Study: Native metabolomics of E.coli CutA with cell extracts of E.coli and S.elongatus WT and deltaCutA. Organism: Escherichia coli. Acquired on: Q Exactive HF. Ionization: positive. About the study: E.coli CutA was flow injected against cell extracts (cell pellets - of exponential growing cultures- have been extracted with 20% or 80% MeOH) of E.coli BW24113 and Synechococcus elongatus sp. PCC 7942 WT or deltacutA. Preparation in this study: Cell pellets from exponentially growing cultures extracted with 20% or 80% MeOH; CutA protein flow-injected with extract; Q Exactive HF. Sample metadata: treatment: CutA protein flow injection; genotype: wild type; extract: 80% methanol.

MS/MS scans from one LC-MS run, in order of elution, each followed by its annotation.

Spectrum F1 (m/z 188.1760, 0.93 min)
strong (>30%): 72.082 [C4H10N+ from *CCCCN] 100.076 [C5H10NO+ from *CCCNC(C)=O] 171.149 [C9H19N2O+] 188.176 [C9H22N3O+ precursor]
medium (5-30%): 58.066 [C3H8N+] 112.113 [C7H14N+] 114.092 [C6H12NO+] 117.103 [C5H13N2O+ from *NCCCNC(C)=O]
weak (<5%): 72.045 [C3H6NO+] 84.081 [C5H10N+] 131.118 [C6H15N2O+ from *CNCCCNC(C)=O] 143.118 [C7H15N2O+]
Identity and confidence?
C9H21N3O, seen as [M+H]+. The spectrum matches N1-Acetylspermidine, CC(=O)NCCCNCCCCN (MSI level 2). Class: Organic acids and derivatives / Carboximidic acids and derivatives.

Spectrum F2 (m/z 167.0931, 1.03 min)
strong (>30%): 122.072 [C6H8N3+] 123.056 [C6H7N2O+] 139.098 [C6H11N4+] 167.093 [C7H11N4O+ precursor]
medium (5-30%): 80.050 [C5H6N+] 81.045 [C4H5N2+] 96.045 [C5H6NO+] 150.018 156.975
weak (<5%): 79.055 89.936 124.039 140.082 [C6H10N3O+] 140.920 149.035 162.175
Which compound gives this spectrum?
C7H11N4O+; most likely C7H10N4O as [M+H]+. No structure assigned.
Structure candidates for C7H10N4O [M+H]+, most likely first: 4-amino-5-formamidomethyl-2-methylpyrimidine, Cc1ncc(CNC=O)c(N)n1 0.39 | CC1Cc2c(n[nH]c2N)NC1=O 0.08 | none of these 0.53

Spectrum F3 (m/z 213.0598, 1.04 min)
strong (>30%): 127.048 [C3H8N2NaO2+] 170.054 [C4H9N3NaO3+]
medium (5-30%): 70.066 [C4H8N+] 152.043 [C4H7N3NaO2+] 153.027 [C4H6N2NaO3+] 196.033 [C5H7N3NaO4+] 213.060 [C5H10N4NaO4+ precursor]
weak (<5%): 110.022 116.071 116.844
Best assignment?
C5H10N4NaO4+; most likely C5H10N4O4 as [M+Na]+. No structure assigned. Class: Carboxylic acids and derivatives.
Structure candidates for C5H10N4O4 [M+Na]+, most likely first: 2,3-bis(carbamoylamino)propanoic acid, NC(=O)NCC(NC(N)=O)C(=O)O (in silico) 0.15 | NC(=O)N(CC(N)C(=O)O)C(N)=O (in silico) 0.07 | none of these 0.78

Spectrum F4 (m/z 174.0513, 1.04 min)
strong (>30%): 85.040 [C3H5N2O+] 131.045 [C4H7N2O3+]
medium (5-30%): 59.061 [C2H7N2+] 70.066 [C4H8N+] 114.055
weak (<5%): 71.050 88.040 98.097 102.067 128.071 132.081
Best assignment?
C5H8N3O4+; most likely C5H7N3O4 as [M+H]+. No structure assigned.
Structure candidates for C5H7N3O4 [M+H]+, most likely first: NC(=O)N1C(=O)NCC1C(=O)O (in silico) 0.20 | none of these 0.80

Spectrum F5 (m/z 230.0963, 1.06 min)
strong (>30%): 60.082 [C3H10N+ protonated trimethylamine] 127.033 [C5H7N2S+] 186.106 [C8H16N3S+]
medium (5-30%): 100.076 230.096 [C9H16N3O2S+ precursor]
weak (<5%): 68.050 [C4H6N+] 69.058 72.045 86.006 [C3H4NS+] 100.022 [C4H6NS+] 114.092 143.027 [C5H7N2OS+]
Annotation?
Level 2: Ergothioneine | C9H16N3O2S | [M]+ | C[N+](C)(C)C(Cc1c[nH]c(=S)[nH]1)C(=O)O. Class: Organic acids and derivatives / Carboxylic acids and derivatives.

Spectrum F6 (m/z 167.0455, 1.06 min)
strong (>30%): 123.056 [C6H7N2O+]
medium (5-30%): 80.050 [C5H6N+] 81.045 [C4H5N2+] 96.045 [C5H6NO+] 122.072 139.098 150.019 [C7H4NO3+] 167.043
weak (<5%): 79.055 106.029 107.086 121.029 121.067 124.039 139.087 156.974
Which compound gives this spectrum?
C7H7N2O3+; most likely C7H6N2O3 as [M+H]+. No structure assigned. Class: Pyridines and derivatives.

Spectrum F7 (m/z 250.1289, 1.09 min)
strong (>30%): 250.129 [C10H20NO6+ precursor]
medium (5-30%): 58.066 [C3H8N+] 59.074 73.029 [C3H5O2+] 204.123 [C9H18NO4+]
weak (<5%): 57.034 60.082 [C3H10N+] 61.029 [C2H5O2+] 84.045 [C4H6NO+] 85.029 [C4H5O2+] 99.044 145.049 [C6H9O4+] 162.113 [C7H16NO3+] 204.090 222.050 222.073
What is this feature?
The ion is C10H20NO6+.

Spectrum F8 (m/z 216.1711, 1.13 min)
strong (>30%): 100.076 [C5H10NO+] 216.171 [C10H22N3O2+ precursor]
medium (5-30%): 86.061 [C4H8NO+] 114.092 [C6H12NO+] 199.144 [C10H19N2O2+]
weak (<5%): 72.045 [C3H6NO+] 72.081 78.042 131.117 136.079 137.854 181.061 188.175 198.161 199.071
What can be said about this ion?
The ion is C10H22N3O2+.
